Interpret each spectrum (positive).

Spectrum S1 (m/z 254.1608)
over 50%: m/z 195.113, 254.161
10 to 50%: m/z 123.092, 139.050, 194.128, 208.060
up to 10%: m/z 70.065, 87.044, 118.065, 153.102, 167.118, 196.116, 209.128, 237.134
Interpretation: Best ion formula, uncertain: C11H20N5O2+. Observed at 23 s.

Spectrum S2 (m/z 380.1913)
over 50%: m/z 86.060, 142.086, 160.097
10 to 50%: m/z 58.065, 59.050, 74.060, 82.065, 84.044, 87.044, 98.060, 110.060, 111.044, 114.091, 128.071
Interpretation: The ion is C16H30NO9+. Class: Organooxygen compounds. Observed at 24 s.

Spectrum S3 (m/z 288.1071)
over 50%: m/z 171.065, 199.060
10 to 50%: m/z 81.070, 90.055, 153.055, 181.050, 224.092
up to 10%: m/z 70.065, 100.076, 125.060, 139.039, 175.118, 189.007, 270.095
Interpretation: Assigned ions: 199.060 C9H11O5+, 171.065 C8H11O4+. Likely formula C12H17NO7 ([M+H]+, ion C12H18NO7+). Class: Carboxylic acids and derivatives. Observed at 26 s.

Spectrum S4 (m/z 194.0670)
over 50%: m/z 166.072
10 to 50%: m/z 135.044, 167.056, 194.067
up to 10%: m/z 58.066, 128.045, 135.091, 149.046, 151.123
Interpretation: Likely formula C7H7N5O2 ([M+H]+, ion C7H8N5O2+). Class: Imidazopyrimidines. Observed at 28 s.
Possible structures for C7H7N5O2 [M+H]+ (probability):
Cn1c(NC=O)nc2nc[nH]c2c1=O (in silico) (11%)
N-(9-methyl-6-oxo-1H-purin-2-yl)formamide, Cn1cnc2c(=O)[nH]c(NC=O)nc21 (6%)
CN(C=O)c1nc2nc[nH]c2c(=O)[nH]1 (in silico) (5%)
other (78%)

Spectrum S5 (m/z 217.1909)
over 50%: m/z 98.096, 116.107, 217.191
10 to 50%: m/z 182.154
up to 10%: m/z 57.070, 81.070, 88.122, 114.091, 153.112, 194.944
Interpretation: Main product ions: 116.107 C6H14NO+, 98.096 C6H12N+. Likely formula C11H24N2O2 ([M+H]+, ion C11H25N2O2+). Observed at 51 s.

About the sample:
Organism or sample type: Rattus norvegicus
Acquired on: Q Exactive
Preparation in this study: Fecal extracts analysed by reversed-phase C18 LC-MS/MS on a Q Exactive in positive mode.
Setting: normal light-dark cycle
Treatment: control diet
Material: feces
Data set: ONR Primary - Rat - fecal
Accession: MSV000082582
